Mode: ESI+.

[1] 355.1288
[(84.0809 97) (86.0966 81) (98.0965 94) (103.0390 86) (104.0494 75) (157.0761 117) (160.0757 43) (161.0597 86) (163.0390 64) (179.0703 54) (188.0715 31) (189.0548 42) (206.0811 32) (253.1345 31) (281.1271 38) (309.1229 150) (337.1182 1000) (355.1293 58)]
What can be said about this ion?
Likely formula C19H18N2O5 ([M+H]+, ion C19H19N2O5+). (p = 0.94). Elutes at 9.2 min.
Assigned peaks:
  84.0809 C5H10N+
  86.0966 C5H12N+
  98.0965 C6H12N+
  103.0390 C4H7O3+
  104.0494 C7H6N+
  157.0761 C10H9N2+
  160.0757 C10H10NO+
  161.0597 C10H9O2+
  163.0390 C9H7O3+
  179.0703 C10H11O3+
  189.0548 C11H9O3+
  309.1229 C18H17N2O3+ (loss of CH2O2)
  337.1182 C19H17N2O4+ (loss of H2O)
  355.1293 C19H19N2O5+ (precursor)

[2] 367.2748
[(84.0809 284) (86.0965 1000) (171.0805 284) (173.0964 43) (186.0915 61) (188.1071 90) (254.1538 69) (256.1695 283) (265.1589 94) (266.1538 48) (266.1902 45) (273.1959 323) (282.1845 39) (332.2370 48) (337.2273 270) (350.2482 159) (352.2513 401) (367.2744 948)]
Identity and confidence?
Likely formula C24H34N2O ([M+H]+, ion C24H35N2O+). (p = 0.73). Elutes at 9.3 min.
Assigned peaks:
  84.0809 C5H10N+
  86.0965 C5H12N+
  171.0805 C12H11O+
  173.0964 C12H13O+
  186.0915 C12H12NO+
  188.1071 C12H14NO+
  254.1538 C17H20NO+
  256.1695 C17H22NO+
  265.1589 C19H21O+
  266.1538 C18H20NO+
  266.1902 C19H24N+
  273.1959 C17H25N2O+ (loss of C7H10)
  332.2370 C24H30N+ (loss of H2O + NH3)
  337.2273 C22H29N2O+ (loss of C2H6)
  350.2482 C24H32NO+ (loss of NH3)
  352.2513 C23H32N2O+•
  367.2744 C24H35N2O+ (precursor)

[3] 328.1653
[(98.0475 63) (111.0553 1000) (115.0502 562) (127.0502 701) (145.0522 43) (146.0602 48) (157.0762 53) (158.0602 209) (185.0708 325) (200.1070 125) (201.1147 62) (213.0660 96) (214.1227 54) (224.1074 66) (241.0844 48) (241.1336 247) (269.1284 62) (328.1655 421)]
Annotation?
Likely formula C18H21N3O3 ([M+H]+, ion C18H22N3O3+). (p = 0.93). Elutes at 9.3 min.
Assigned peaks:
  111.0553 C5H7N2O+
  115.0502 C4H7N2O2+
  127.0502 C5H7N2O2+
  146.0602 C9H8NO+
  157.0762 C10H9N2+
  158.0602 C10H8NO+
  185.0708 C11H9N2O+
  200.1070 C13H14NO+
  213.0660 C12H9N2O2+
  214.1227 C14H16NO+
  224.1074 C15H14NO+
  241.1336 C15H17N2O+ (loss of C3H5NO2)
  269.1284 C16H17N2O2+ (loss of C2H5NO)
  328.1655 C18H22N3O3+ (precursor)

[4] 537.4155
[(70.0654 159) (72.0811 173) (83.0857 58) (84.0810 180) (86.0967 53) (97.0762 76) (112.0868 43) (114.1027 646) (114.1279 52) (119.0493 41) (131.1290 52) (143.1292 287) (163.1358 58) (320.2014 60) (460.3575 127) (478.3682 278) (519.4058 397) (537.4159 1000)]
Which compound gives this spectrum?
C33H53N4O2+ fits the precursor and fragments; [M+H]+ of C33H52N4O2. Structure not assigned. Elutes at 9.3 min.
Assigned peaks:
  70.0654 C4H8N+
  72.0811 C4H10N+
  83.0857 C6H11+
  84.0810 C5H10N+
  86.0967 C5H12N+
  97.0762 C5H9N2+
  112.0868 C5H10N3+
  114.1027 C5H12N3+
  114.1279 C7H16N+
  119.0493 C8H7O+
  131.1290 C5H15N4+
  143.1292 C6H15N4+
  320.2014 C22H26NO+
  460.3575 C32H46NO+ (loss of CH7N3O)
  478.3682 C32H48NO2+ (loss of CH5N3)
  519.4058 C33H51N4O+ (loss of H2O)
  537.4159 C33H53N4O2+ (precursor)

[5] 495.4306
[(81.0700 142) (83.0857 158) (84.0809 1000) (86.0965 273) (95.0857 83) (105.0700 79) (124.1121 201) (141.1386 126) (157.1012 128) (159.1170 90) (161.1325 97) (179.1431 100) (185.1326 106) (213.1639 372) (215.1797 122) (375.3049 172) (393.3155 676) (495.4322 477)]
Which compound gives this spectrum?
Tentative composition C33H55N2O+. (p = 0.80). Elutes at 9.3 min.
Assigned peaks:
  81.0700 C6H9+
  83.0857 C6H11+
  84.0809 C5H10N+
  86.0965 C5H12N+
  95.0857 C7H11+
  105.0700 C8H9+
  124.1121 C8H14N+
  141.1386 C8H17N2+
  157.1012 C12H13+
  159.1170 C12H15+
  161.1325 C12H17+
  179.1431 C12H19O+
  185.1326 C14H17+
  213.1639 C16H21+
  215.1797 C16H23+
  393.3155 C28H41O+
  495.4322 C33H55N2O+ (precursor)

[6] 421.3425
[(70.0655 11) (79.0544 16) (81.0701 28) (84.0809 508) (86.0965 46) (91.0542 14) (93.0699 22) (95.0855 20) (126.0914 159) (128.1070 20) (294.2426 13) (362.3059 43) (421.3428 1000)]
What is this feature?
The ion is C25H45N2O3+. (p = 0.97). Elutes at 9.3 min.
Assigned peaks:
  81.0701 C6H9+
  84.0809 C5H10N+
  86.0965 C5H12N+
  93.0699 C7H9+
  126.0914 C7H12NO+
  362.3059 C23H40NO2+ (loss of C2H5NO)
  421.3428 C25H45N2O3+ (precursor)

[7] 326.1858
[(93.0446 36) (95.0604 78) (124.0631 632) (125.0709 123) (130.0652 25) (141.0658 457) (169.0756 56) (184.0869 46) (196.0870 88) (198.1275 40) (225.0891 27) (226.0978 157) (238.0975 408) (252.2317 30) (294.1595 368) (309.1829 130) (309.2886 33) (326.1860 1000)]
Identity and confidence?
Likely formula C19H23N3O2 ([M+H]+, ion C19H24N3O2+). (p = 0.95). Elutes at 9.4 min.
Assigned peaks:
  93.0446 C5H5N2+
  95.0604 C5H7N2+
  124.0631 C6H8N2O+•
  125.0709 C6H9N2O+
  130.0652 C9H8N+
  141.0658 C6H9N2O2+
  169.0756 C11H9N2+
  184.0869 C11H10N3+
  196.0870 C12H10N3+
  198.1275 C14H16N+
  226.0978 C13H12N3O+
  238.0975 C14H12N3O+ (loss of C5H12O)
  294.1595 C18H20N3O+ (loss of CH4O)
  309.1829 C19H23N3O+•
  326.1860 C19H24N3O2+ (precursor)

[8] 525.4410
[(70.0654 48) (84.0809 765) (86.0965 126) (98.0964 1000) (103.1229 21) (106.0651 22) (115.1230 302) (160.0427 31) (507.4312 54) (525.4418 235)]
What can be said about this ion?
Formula C34H56N2O2 ([M+H]+), rings plus double bonds: 8. No structure assigned. Elutes at 9.4 min.
Assigned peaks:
  70.0654 C4H8N+
  84.0809 C5H10N+
  86.0965 C5H12N+
  98.0964 C6H12N+
  115.1230 C6H15N2+
  507.4312 C34H55N2O+ (loss of H2O)
  525.4418 C34H57N2O2+ (precursor)

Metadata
Organism or sample type: Ampelomyces
Mass spectrometer: Q Exactive
Extract: methanol-water (1:1)
Method: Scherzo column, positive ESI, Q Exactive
Material: fungal Mycelia
Dataset: Tomato Endophyte Positive Mode
